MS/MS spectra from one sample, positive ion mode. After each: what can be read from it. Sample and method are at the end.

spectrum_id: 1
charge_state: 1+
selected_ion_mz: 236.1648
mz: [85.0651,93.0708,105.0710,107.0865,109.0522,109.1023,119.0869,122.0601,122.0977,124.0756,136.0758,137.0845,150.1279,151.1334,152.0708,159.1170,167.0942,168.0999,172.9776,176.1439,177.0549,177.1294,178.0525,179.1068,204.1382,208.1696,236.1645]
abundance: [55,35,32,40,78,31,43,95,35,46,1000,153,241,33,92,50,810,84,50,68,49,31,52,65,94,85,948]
ann: ["C5H9O+ loss of C9H13NO",null,null,null,null,null,null,"C7H8NO+ loss of C7H14O",null,"C7H10NO+ loss of C7H12O","C8H10NO+ loss of C6H12O","C8H11NO+•","C10H16N+ loss of C4H6O2",null,"C8H10NO2+ loss of C6H12","C12H15+ loss of C2H7NO2","C9H13NO2+•",null,null,"C12H18N+ loss of C2H4O2",null,null,null,"C11H15O2+ loss of C3H7N","C13H18NO+ loss of CH4O","C13H22NO+ loss of CO","C14H22NO2+ precursor"]
Ion formula C14H22NO2+; adduct and structure open. Elutes at 204 s.

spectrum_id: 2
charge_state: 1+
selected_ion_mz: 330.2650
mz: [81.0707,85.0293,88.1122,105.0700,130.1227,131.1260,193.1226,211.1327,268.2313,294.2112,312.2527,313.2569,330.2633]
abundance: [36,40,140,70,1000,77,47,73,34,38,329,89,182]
ann: [null,null,"C5H14N+","C8H9+","C7H16NO+",null,null,null,null,null,"C18H34NO3+ loss of H2O",null,"C18H36NO4+ precursor"]
Ion formula C18H36NO4+; adduct and structure open. Elutes at 209 s.

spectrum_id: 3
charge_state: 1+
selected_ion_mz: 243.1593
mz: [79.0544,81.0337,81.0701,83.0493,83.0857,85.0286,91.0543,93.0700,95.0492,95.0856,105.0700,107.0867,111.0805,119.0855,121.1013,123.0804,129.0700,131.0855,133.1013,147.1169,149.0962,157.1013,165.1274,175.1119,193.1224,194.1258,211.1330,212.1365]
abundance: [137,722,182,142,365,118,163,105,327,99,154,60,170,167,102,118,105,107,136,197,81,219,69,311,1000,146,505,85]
ann: ["C6H7+ loss of C7H16O4","C5H5O+ loss of C8H18O3","C6H9+ loss of C7H14O4","C5H7O+ loss of C8H16O3","C6H11+ loss of C7H12O4","C4H5O2+ loss of C9H18O2","C7H7+ loss of C6H16O4","C7H9+ loss of C6H14O4","C6H7O+ loss of C7H16O3","C7H11+ loss of C6H12O4","C8H9+ loss of C5H14O4",null,"C7H11O+ loss of C6H12O3","C9H11+ loss of C4H12O4","C9H13+ loss of C4H10O4","C8H11O+ loss of C5H12O3","C10H9+ loss of C3H14O4","C10H11+ loss of C3H12O4","C10H13+ loss of C3H10O4","C11H15+ loss of C2H8O4","C10H13O+ loss of C3H10O3","C12H13+ loss of CH10O4","C11H17O+ loss of C2H6O3","C12H15O+ loss of CH8O3","C12H17O2+ loss of CH6O2",null,"C12H19O3+ loss of CH4O",null]
C13H23O4+; most likely C13H22O4 as [M+H]+. No structure assigned. Elutes at 220 s.

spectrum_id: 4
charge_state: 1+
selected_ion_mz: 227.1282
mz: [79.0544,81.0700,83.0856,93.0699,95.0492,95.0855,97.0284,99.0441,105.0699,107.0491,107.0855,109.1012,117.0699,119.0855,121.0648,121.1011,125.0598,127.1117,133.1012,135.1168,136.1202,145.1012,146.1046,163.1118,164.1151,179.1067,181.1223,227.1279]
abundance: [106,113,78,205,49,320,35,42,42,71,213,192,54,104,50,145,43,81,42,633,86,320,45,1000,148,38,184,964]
ann: ["C6H7+ loss of C6H12O4","C6H9+ loss of C6H10O4","C6H11+ loss of C6H8O4","C7H9+ loss of C5H10O4","C6H7O+ loss of C6H12O3","C7H11+ loss of C5H8O4",null,"C5H7O2+ loss of C7H12O2","C8H9+ loss of C4H10O4","C7H7O+ loss of C5H12O3","C8H11+ loss of C4H8O4","C8H13+ loss of C4H6O4","C9H9+ loss of C3H10O4","C9H11+ loss of C3H8O4","C8H9O+ loss of C4H10O3","C9H13+ loss of C3H6O4","C7H9O2+ loss of C5H10O2","C8H15O+ loss of C4H4O3","C10H13+ loss of C2H6O4","C10H15+ loss of C2H4O4",null,"C11H13+ loss of CH6O4",null,"C11H15O+ loss of CH2O2 + H2O",null,null,"C11H17O2+ loss of CH2O2","C12H19O4+ precursor"]
Ion formula C12H19O4+; adduct and structure open. Elutes at 202 s.

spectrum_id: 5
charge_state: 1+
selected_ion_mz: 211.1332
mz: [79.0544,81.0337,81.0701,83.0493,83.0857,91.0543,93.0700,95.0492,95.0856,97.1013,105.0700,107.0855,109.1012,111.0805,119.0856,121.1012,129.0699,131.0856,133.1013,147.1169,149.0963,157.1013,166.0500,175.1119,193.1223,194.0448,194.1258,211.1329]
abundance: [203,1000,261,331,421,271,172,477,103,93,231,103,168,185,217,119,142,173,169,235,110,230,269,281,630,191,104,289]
ann: ["C6H7+ loss of C6H12O3","C5H5O+ loss of C7H14O2","C6H9+ loss of C6H10O3","C5H7O+ loss of C7H12O2","C6H11+ loss of C6H8O3","C7H7+ loss of C5H12O3","C7H9+ loss of C5H10O3","C6H7O+ loss of C6H12O2","C7H11+ loss of C5H8O3","C7H13+ loss of C5H6O3","C8H9+ loss of C4H10O3","C8H11+ loss of C4H8O3","C8H13+ loss of C4H6O3","C7H11O+ loss of C5H8O2","C9H11+ loss of C3H8O3","C9H13+ loss of C3H6O3","C10H9+ loss of C2H10O3","C10H11+ loss of C2H8O3","C10H13+ loss of C2H6O3","C11H15+ loss of CH2O2 + H2O","C10H13O+ loss of C2H6O2","C12H13+ loss of 3 H2O",null,"C12H15O+ loss of 2 H2O","C12H17O2+ loss of H2O",null,null,"C12H19O3+ precursor"]
Ion formula C12H19O3+; adduct and structure open. Elutes at 218 s.

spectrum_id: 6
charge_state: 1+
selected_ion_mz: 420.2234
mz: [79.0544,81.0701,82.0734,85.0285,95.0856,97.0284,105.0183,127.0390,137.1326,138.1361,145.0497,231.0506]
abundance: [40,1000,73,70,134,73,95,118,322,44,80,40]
ann: ["C6H7+","C6H9+",null,"C4H5O2+","C7H11+","C5H5O2+","C3H5O4+","C6H7O3+","C10H17+",null,"C6H9O4+","C9H11O7+ loss of C10H23NO2"]
C19H34NO9+; most likely C19H30O9 as [M+NH4]+. No structure assigned. Elutes at 215 s.
Structure candidates for C19H30O9 [M+NH4]+, most likely first: 0.44 C=CC(C)(CCC=C(C)C)OC1OC(COC(=O)CC(=O)O)C(O)C(O)C1O; 0.33 CC(C)=CCCC(C)=CCOC1OC(COC(=O)CC(=O)O)C(O)C(O)C1O; 0.23 not listed

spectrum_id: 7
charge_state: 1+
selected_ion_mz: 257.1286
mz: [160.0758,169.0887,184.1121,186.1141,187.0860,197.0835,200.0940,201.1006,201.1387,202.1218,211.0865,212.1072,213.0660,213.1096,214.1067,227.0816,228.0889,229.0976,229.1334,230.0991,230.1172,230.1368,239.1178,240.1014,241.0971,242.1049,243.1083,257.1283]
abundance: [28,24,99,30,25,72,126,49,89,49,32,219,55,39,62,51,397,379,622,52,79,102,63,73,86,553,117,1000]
ann: ["C10H10NO+ loss of C5H7NO",null,"C13H14N+ loss of C2H3NO2",null,"C11H11N2O+ loss of C4H6O","C13H11NO+•","C12H12N2O+•",null,"C13H17N2+ loss of C2O2","C13H16NO+ loss of C2HNO","C13H11N2O+ loss of C2H6O","C14H14NO+ loss of CH3NO","C12H9N2O2+ loss of C3H8",null,null,"C13H11N2O2+ loss of C2H6","C13H12N2O2+•","C13H13N2O2+ loss of C2H4","C14H17N2O+ loss of CO",null,"C14H16NO2+ loss of HCN",null,"C15H15N2O+ loss of H2O","C15H14NO2+ loss of NH3","C14H13N2O2+ loss of CH4","C14H14N2O2+•",null,"C15H17N2O2+ precursor"]
Ion formula C15H17N2O2+; adduct and structure open. Elutes at 220 s.

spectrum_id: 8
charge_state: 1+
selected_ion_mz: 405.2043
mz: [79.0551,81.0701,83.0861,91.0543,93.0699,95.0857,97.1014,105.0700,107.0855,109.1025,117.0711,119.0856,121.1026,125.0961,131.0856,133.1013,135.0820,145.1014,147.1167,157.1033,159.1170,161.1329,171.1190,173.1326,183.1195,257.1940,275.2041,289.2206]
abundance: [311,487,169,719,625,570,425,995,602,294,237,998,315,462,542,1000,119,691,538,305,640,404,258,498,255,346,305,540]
ann: ["C6H7+","C6H9+","C6H11+","C7H7+","C7H9+","C7H11+","C7H13+","C8H9+","C8H11+",null,null,"C9H11+",null,"C8H13O+","C10H11+","C10H13+",null,"C11H13+","C11H15+",null,"C12H15+","C12H17+",null,"C13H17+",null,null,null,null]
Formula C21H34O5 ([M+K]+), rings plus double bonds: 5. No structure assigned. Elutes at 225 s.

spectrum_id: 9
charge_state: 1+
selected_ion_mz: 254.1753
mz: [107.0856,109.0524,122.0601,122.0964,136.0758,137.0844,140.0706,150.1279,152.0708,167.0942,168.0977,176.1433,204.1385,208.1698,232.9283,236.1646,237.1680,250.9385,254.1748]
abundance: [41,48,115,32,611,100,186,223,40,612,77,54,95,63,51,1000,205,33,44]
ann: ["C8H11+ loss of C6H13NO3",null,"C7H8NO+ loss of C7H16O2",null,"C8H10NO+ loss of C6H14O2","C8H11NO+•","C7H10NO2+ loss of C7H14O","C10H16N+ loss of C4H8O3","C8H10NO2+ loss of C6H14O","C9H13NO2+•",null,"C12H18N+ loss of C2H6O3","C13H18NO+ loss of CH6O2","C13H22NO+ loss of CH2O2",null,"C14H22NO2+ loss of H2O",null,null,"C14H24NO3+ precursor"]
C14H24NO3+; most likely C14H23NO3 as [M+H]+. No structure assigned. Elutes at 204 s.

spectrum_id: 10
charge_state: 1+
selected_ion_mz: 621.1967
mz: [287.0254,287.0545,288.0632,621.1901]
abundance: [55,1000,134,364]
Not annotated. Elutes at 209 s.

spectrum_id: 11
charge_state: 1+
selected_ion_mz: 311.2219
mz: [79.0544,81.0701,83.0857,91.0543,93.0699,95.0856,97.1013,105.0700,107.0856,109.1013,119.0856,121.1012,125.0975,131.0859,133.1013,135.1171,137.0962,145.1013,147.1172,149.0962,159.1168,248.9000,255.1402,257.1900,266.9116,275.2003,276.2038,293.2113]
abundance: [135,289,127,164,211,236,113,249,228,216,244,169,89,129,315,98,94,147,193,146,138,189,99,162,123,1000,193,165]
ann: ["C6H7+","C6H9+","C6H11+","C7H7+","C7H9+","C7H11+","C7H13+","C8H9+","C8H11+","C8H13+","C9H11+ loss of C9H20O4","C9H13+ loss of C9H18O4",null,"C10H11+ loss of C8H20O4","C10H13+ loss of C8H18O4","C10H15+ loss of C8H16O4","C9H13O+ loss of C9H18O3","C11H13+ loss of C7H18O4","C11H15+ loss of C7H16O4","C10H13O+ loss of C8H18O3","C12H15+ loss of C6H16O4",null,null,"C18H25O+ loss of 3 H2O",null,"C18H27O2+ loss of 2 H2O",null,"C18H29O3+ loss of H2O"]
Ion formula C18H31O4+; adduct and structure open. Class: Fatty Acyls. Elutes at 214 s.

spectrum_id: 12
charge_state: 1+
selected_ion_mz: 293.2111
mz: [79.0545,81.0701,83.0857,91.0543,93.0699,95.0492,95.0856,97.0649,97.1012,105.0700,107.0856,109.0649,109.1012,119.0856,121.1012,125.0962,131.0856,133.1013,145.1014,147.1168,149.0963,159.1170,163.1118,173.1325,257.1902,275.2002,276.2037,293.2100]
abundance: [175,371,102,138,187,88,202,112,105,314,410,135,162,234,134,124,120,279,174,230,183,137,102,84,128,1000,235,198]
ann: ["C6H7+","C6H9+","C6H11+","C7H7+","C7H9+","C6H7O+ loss of C12H22O2","C7H11+ loss of C11H18O3","C6H9O+ loss of C12H20O2","C7H13+ loss of C11H16O3","C8H9+ loss of C10H20O3","C8H11+ loss of C10H18O3","C7H9O+ loss of C11H20O2","C8H13+ loss of C10H16O3","C9H11+ loss of C9H18O3","C9H13+ loss of C9H16O3","C8H13O+ loss of C10H16O2","C10H11+ loss of C8H18O3","C10H13+ loss of C8H16O3","C11H13+ loss of C7H16O3","C11H15+ loss of C7H14O3","C10H13O+ loss of C8H16O2","C12H15+ loss of C6H14O3","C11H15O+ loss of C7H14O2","C13H17+ loss of C5H12O3","C18H25O+ loss of 2 H2O","C18H27O2+ loss of H2O",null,"C18H29O3+ precursor"]
Ion formula C18H29O3+; adduct and structure open. Elutes at 214 s.

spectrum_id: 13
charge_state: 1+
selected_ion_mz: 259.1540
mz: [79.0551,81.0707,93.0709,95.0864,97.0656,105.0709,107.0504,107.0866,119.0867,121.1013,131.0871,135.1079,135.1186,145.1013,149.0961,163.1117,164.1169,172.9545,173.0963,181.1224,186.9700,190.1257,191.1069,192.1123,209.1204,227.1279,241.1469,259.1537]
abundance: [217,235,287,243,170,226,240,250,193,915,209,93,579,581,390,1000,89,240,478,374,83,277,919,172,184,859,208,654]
ann: ["C6H7+ loss of C7H16O5","C6H9+ loss of C7H14O5","C7H9+ loss of C6H14O5","C7H11+ loss of C6H12O5","C6H9O+ loss of C7H14O4","C8H9+ loss of C5H14O5",null,"C8H11+ loss of C5H12O5",null,"C9H13+ loss of C4H10O5",null,null,null,"C11H13+ loss of C2H10O5","C10H13O+ loss of C3H10O4","C11H15O+ loss of C2H8O4",null,null,"C12H13O+ loss of CH10O4","C11H17O2+ loss of C2H6O3",null,null,"C12H15O2+ loss of CH8O3",null,null,"C12H19O4+ loss of CH4O",null,"C13H23O5+ precursor"]
C13H23O5+; most likely C13H22O5 as [M+H]+. No structure assigned. Elutes at 213 s.

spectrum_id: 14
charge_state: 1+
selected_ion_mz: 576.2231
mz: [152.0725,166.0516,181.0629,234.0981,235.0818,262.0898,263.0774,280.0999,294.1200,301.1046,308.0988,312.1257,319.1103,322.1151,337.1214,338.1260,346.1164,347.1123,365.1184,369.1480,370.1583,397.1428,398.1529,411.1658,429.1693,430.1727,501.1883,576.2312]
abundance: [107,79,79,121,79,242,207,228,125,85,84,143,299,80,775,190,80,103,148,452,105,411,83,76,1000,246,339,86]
Not annotated. Elutes at 201 s.

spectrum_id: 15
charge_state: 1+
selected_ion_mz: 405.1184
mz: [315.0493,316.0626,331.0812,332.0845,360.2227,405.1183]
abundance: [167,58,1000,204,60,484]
Unknown. Elutes at 205 s.

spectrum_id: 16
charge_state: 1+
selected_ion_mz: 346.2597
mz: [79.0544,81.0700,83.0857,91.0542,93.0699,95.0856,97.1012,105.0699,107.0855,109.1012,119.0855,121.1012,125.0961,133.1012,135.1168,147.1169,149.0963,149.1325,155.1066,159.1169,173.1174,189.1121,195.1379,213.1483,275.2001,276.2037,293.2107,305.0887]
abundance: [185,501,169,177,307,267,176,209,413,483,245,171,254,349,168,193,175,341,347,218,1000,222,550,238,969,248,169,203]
ann: ["C6H7+","C6H9+","C6H11+","C7H7+","C7H9+","C7H11+","C7H13+","C8H9+","C8H11+","C8H13+","C9H11+","C9H13+","C8H13O+","C10H13+","C10H15+","C11H15+ loss of C7H21NO5","C10H13O+ loss of C8H23NO4","C11H17+ loss of C7H19NO5","C9H15O2+ loss of C9H21NO3","C12H15+ loss of C6H21NO5","C9H17O3+ loss of C9H19NO2","C9H17O4+ loss of C9H19NO",null,"C12H21O3+ loss of C6H15NO2","C18H27O2+ loss of H9NO3",null,"C18H29O3+ loss of 2 H2O + NH3",null]
C18H36NO5+; most likely C18H32O5 as [M+NH4]+. No structure assigned. Elutes at 215 s.

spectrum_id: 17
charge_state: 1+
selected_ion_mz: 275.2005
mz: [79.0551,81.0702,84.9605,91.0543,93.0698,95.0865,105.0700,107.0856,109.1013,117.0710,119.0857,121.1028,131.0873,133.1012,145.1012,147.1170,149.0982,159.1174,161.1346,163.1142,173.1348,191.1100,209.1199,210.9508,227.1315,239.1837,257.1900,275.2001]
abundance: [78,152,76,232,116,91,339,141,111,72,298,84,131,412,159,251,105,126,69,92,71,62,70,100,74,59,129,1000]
ann: ["C6H7+ loss of C12H20O2","C6H9+ loss of C12H18O2",null,"C7H7+ loss of C11H20O2","C7H9+ loss of C11H18O2","C7H11+ loss of C11H16O2","C8H9+ loss of C10H18O2","C8H11+ loss of C10H16O2","C8H13+ loss of C10H14O2",null,"C9H11+ loss of C9H16O2",null,null,"C10H13+ loss of C8H14O2","C11H13+ loss of C7H14O2","C11H15+ loss of C7H12O2",null,"C12H15+ loss of C6H12O2",null,null,null,null,null,null,null,null,"C18H25O+ loss of H2O","C18H27O2+ precursor"]
Ion formula C18H27O2+; adduct and structure open. Elutes at 216 s.

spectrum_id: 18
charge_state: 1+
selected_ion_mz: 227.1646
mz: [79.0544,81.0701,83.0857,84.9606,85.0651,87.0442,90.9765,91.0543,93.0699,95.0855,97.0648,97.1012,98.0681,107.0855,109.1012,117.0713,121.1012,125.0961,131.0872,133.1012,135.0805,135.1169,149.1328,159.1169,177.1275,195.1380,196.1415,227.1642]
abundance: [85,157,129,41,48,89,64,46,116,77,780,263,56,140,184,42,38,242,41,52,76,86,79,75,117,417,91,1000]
ann: ["C6H7+ loss of C7H16O3","C6H9+ loss of C7H14O3","C6H11+ loss of C7H12O3",null,"C5H9O+ loss of C8H14O2","C4H7O2+ loss of C9H16O",null,"C7H7+ loss of C6H16O3","C7H9+ loss of C6H14O3","C7H11+ loss of C6H12O3","C6H9O+ loss of C7H14O2","C7H13+ loss of C6H10O3",null,"C8H11+ loss of C5H12O3","C8H13+ loss of C5H10O3",null,"C9H13+ loss of C4H10O3","C8H13O+ loss of C5H10O2",null,"C10H13+ loss of C3H10O3",null,"C10H15+ loss of C3H8O3","C11H17+ loss of C2H6O3","C12H15+ loss of CH8O3","C12H17O+ loss of CH6O2","C12H19O2+ loss of CH4O",null,"C13H23O3+ precursor"]
Ion formula C13H23O3+; adduct and structure open. Elutes at 219 s.

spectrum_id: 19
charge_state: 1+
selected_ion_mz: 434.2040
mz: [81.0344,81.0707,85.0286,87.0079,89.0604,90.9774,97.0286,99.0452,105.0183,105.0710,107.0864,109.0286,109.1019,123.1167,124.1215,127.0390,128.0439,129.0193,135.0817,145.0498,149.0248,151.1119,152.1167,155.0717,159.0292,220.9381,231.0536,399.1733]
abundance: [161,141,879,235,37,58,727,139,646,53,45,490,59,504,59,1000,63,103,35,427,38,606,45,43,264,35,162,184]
ann: ["C5H5O+","C6H9+","C4H5O2+","C3H3O3+",null,null,"C5H5O2+",null,"C3H5O4+",null,"C8H11+","C6H5O2+","C8H13+","C9H15+",null,"C6H7O3+",null,"C5H5O4+",null,"C6H9O4+",null,"C10H15O+",null,null,"C6H7O5+",null,"C12H9NO4+•",null]
C19H32NO10+; most likely C19H28O10 as [M+NH4]+. No structure assigned. Elutes at 226 s.

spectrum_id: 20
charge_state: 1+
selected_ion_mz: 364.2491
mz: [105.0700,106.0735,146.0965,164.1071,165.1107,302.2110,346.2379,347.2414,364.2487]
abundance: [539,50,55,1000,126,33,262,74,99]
ann: ["C8H9+",null,"C10H12N+","C10H14NO+",null,null,"C21H32NO3+ loss of H2O",null,"C21H34NO4+ precursor"]
Tentative composition C21H34NO4+. Elutes at 221 s.

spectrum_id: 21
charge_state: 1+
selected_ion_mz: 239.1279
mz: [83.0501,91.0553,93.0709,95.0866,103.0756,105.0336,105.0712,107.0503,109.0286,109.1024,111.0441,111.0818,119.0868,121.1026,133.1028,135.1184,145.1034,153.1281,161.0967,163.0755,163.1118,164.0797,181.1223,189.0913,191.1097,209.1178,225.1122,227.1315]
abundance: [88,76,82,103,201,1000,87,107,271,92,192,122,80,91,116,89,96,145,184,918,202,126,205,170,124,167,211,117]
ann: ["C5H7O+ loss of C8H12O3","C7H7+ loss of C6H12O4","C7H9+ loss of C6H10O4",null,"C5H11O2+ loss of C8H8O2","C7H5O+ loss of C6H14O3",null,null,"C6H5O2+ loss of C7H14O2",null,"C6H7O2+ loss of C7H12O2",null,null,null,null,null,null,"C10H17O+ loss of C3H2O3","C11H13O+ loss of C2H6O3","C10H11O2+ loss of C3H8O2","C11H15O+ loss of C2H4O3",null,"C11H17O2+ loss of C2H2O2","C12H13O2+ loss of CH6O2",null,"C12H17O3+ loss of CH2O","C12H17O4+ loss of CH2",null]
C13H19O4+; most likely C13H18O4 as [M+H]+. No structure assigned. Elutes at 225 s.

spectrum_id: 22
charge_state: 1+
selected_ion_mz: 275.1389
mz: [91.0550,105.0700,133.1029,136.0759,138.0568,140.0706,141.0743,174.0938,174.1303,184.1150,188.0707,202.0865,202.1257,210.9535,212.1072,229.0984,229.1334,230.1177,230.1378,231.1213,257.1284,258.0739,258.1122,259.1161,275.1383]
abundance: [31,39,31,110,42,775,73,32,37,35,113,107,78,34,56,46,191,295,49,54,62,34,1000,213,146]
ann: [null,null,null,"C8H10NO+ loss of C7H9NO2",null,"C7H10NO2+ loss of C8H9NO",null,null,null,null,"C11H10NO2+ loss of C4H9NO","C12H12NO2+ loss of C3H7NO",null,null,"C14H14NO+ loss of CH5NO2","C13H13N2O2+ loss of C2H6O","C14H17N2O+ loss of CH2O2","C14H16NO2+ loss of CH3NO",null,null,"C15H17N2O2+ loss of H2O",null,"C15H16NO3+ loss of NH3",null,"C15H19N2O3+ precursor"]
Ion formula C15H19N2O3+; adduct and structure open. Elutes at 220 s.

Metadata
Organism: Zea mays
MS platform: Q-Exactive
Preparation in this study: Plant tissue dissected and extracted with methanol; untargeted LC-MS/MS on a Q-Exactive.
Material: corn plant tissue
Extract: methanol
Treatment: untreated control
Data set: Corn-Bacillus Interaction V
Repository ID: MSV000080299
